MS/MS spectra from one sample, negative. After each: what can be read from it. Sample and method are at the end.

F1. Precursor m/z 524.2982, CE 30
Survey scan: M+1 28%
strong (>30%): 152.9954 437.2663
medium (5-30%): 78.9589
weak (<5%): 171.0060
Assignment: [M-H]- of LPS 18:0, C24H48NO9P; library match, given at the level the spectrum supports. Class: lysophosphatidylserine. Retention time: 263 s.

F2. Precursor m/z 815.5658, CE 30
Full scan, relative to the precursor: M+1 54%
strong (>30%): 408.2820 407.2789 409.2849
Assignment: Ion formula C48H79O10-; adduct and structure open. Likely class: Steroids and steroid derivatives. Confidence 0.91. Retention time: 266 s.

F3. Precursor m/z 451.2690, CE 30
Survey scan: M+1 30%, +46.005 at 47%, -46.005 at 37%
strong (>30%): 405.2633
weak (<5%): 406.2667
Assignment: Ion formula C25H39O7-; adduct and structure open. Likely class: Steroids and steroid derivatives. Confidence 1.00. Retention time: 267 s.

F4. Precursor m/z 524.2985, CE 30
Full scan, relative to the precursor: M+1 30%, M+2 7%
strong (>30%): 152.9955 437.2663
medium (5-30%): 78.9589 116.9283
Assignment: Losses: C3H5NO2 (a serine residue) to 437.2663. Characteristic ions: 152.9955 glycerophosphate minus water, 78.9589 metaphosphate. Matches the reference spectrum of LPS 18:0: C24H48NO9P, ion [M-H]-. Class: lysophosphatidylserine. Retention time: 267 s.

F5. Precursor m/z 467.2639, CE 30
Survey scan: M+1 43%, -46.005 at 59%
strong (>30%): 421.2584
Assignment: Ion formula C25H39O8-; adduct and structure open. This ion alone may not settle the call. Confidence 0.94. Retention time: 267 s.

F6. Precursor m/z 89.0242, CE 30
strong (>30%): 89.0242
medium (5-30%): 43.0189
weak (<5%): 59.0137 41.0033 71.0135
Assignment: Ion formula C3H5O3-; adduct and structure open. Confidence 1.00. Retention time: 268 s.

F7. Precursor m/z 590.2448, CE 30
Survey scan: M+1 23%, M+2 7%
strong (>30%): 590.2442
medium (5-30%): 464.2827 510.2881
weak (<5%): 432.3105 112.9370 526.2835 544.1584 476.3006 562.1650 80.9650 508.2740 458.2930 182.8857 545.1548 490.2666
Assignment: Likely formula C27H45NO9S2 ([M-H]-, ion C27H44NO9S2-). Likely class: Steroids and steroid derivatives. Confidence 0.93. Retention time: 268 s.
Ranked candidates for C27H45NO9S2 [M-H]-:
- 9% CC(CCC(=O)O)C1CCC2C3C(O)CC4CC(NC(CSS(=O)(=O)O)C(=O)O)CCC4(C)C3CC(O)C12C (in silico)
- 4% CC(CCC(=O)NC(CSS(=O)(=O)O)C(=O)O)C1CCC2C3C(O)CC4CC(O)CCC4(C)C3CC(O)C12C (in silico)
- 87% not listed

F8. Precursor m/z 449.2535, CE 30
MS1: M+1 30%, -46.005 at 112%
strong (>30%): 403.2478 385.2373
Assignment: Ion formula C25H37O7-; adduct and structure open. Likely class: Steroids and steroid derivatives. Confidence 0.99. Retention time: 269 s.

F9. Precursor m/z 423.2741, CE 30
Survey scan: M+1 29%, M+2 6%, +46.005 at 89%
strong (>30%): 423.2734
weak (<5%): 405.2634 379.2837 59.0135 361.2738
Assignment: Ion formula C24H39O6-; adduct and structure open. Confidence 1.00. Retention time: 271 s.

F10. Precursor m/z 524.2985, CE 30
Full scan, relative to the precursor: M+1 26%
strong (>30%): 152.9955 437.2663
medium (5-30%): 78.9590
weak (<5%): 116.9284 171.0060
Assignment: LPS 18:0, C24H48NO9P, [M-H]- (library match). Branching and the place of the chain on the backbone are not determined. Compound class: lysophosphatidylserine. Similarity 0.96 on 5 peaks. Retention time: 272 s.

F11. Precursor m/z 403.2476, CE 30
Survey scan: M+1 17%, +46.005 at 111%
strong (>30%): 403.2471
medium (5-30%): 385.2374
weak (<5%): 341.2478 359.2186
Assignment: Likely formula C24H36O5 ([M-H]-, ion C24H35O5-). Confidence 0.99. Retention time: 273 s.
Ranked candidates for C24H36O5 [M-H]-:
- 10% 7alpha,12alpha-dihydroxy-3-oxochol-4-en-24-oate, CC(CCC(=O)O)C1CCC2C3C(O)CC4=CC(=O)CCC4(C)C3CC(O)C12C
- 10% C=C1C(=CC=C2CCCC3(C)C2CCC3C(C)CC(O)C(=O)O)CC(O)CC1O
- 8% 3alpha,11-Dihydroxy-12-oxo-5beta-chol-9(11)-en-24-oic Acid, CC(CCC(=O)O)C1CCC2C3CCC4CC(O)CCC4(C)C3=C(O)C(=O)C12C
- 7% CC(CCC(=O)O)C1CC(=O)C2=C3CCC4CC(O)CCC4(C)C3CC(O)C21C
- 5% 3alpha-Hydroxy-1,7-dioxo-5beta-cholan-24-oic Acid, CC(CCC(=O)O)C1CCC2C3C(=O)CC4CC(O)CC(=O)C4(C)C3CCC12C
- 60% not listed

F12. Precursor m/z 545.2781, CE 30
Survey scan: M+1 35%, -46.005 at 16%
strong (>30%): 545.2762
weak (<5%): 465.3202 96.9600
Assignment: Assigned ions: 465.3202 C27H45O6-, 96.9600 HO4S-. Ion formula C27H45O9S-; adduct and structure open. Likely class: Steroids and steroid derivatives. Confidence 0.98. Retention time: 273 s.

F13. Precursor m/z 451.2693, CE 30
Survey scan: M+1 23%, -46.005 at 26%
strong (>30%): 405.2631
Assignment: Ion formula C25H39O7-; adduct and structure open. Likely class: Steroids and steroid derivatives. Confidence 1.00. Retention time: 274 s.

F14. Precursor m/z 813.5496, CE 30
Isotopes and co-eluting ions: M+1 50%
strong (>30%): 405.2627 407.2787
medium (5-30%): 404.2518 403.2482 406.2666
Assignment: Unknown. Retention time: 274 s.

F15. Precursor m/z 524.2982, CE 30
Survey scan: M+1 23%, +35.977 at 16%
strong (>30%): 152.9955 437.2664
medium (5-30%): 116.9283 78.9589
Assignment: Losses: C3H5NO2 (a serine residue) to 437.2664. Marker ions: 152.9955 glycerophosphate minus water, 78.9589 metaphosphate. C24H48NO9P, seen as [M-H]-: LPS 18:0. Compound class: lysophosphatidylserine. Retention time: 276 s.

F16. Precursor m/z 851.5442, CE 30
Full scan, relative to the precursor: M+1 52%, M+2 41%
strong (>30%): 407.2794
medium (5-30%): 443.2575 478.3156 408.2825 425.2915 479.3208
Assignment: Ion formula C48H80ClO10-; adduct and structure open. This ion alone may not settle the call. Confidence 0.96. Retention time: 276 s.

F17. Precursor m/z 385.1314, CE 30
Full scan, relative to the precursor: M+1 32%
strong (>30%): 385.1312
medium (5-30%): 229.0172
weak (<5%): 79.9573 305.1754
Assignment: Fragments: 305.1754 C18H25O4-, 229.0172 C9H9O5S-. Likely formula C18H26O7S ([M-H]-, ion C18H25O7S-). Likely class: Benzopyrans. Confidence 0.98. Retention time: 277 s.
Ranked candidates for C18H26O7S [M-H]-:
- 20% Cc1c(OS(=O)(=O)O)cc2c(c1C)OC(C)(CCCC(C)C(=O)O)CC2 (in silico)
- 80% not listed

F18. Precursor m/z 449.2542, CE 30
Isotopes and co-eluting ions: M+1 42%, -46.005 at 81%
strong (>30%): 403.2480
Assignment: Ion formula C25H37O7-; adduct and structure open. Likely class: Steroids and steroid derivatives. Confidence 0.98. Retention time: 278 s.

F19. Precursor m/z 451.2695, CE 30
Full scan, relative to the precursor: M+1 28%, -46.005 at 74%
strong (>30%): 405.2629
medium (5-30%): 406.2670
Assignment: Ion formula C25H39O7-; adduct and structure open. Likely class: Steroids and steroid derivatives. Confidence 1.00. Retention time: 279 s.

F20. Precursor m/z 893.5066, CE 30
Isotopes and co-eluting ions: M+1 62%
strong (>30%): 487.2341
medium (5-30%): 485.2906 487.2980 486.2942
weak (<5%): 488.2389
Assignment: Unknown. Retention time: 280 s.

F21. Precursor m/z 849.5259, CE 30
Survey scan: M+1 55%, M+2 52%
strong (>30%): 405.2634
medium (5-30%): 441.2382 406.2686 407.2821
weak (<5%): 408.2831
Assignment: Not annotated. Retention time: 280 s.

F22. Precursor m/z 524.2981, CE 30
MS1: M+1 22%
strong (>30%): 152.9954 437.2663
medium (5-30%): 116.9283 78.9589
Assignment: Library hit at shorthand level: LPS 18:0 | C24H48NO9P | [M-H]-. Branching and the place of the chain on the backbone are not determined. Belongs to lysophosphatidylserine. Retention time: 280 s.

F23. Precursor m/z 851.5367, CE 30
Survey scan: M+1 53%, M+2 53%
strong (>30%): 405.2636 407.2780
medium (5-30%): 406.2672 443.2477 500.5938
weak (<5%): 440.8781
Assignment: Unknown. Retention time: 281 s.

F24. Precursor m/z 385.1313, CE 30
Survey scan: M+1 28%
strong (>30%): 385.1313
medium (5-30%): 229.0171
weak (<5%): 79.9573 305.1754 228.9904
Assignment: Likely formula C18H26O7S ([M-H]-, ion C18H25O7S-). Likely class: Benzopyrans. Confidence 0.98. Retention time: 281 s.
Ranked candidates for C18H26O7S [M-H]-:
- 20% Cc1c(OS(=O)(=O)O)cc2c(c1C)OC(C)(CCCC(C)C(=O)O)CC2 (in silico)
- 80% not listed

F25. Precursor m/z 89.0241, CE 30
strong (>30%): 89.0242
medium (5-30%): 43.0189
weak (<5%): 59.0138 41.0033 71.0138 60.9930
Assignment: Ion formula C3H5O3-; adduct and structure open. Confidence 1.00. Retention time: 282 s.

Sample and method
Organism: Mus musculus
Instrument: Thermo Orbitrap Exploris 120
Time: 8 weeks
Material: ileal contents
Treatment: saline control (gavage)
Dose: 0 mg/kg
Extract: 80% methanol-water
Strain: C57BL/6J
Title: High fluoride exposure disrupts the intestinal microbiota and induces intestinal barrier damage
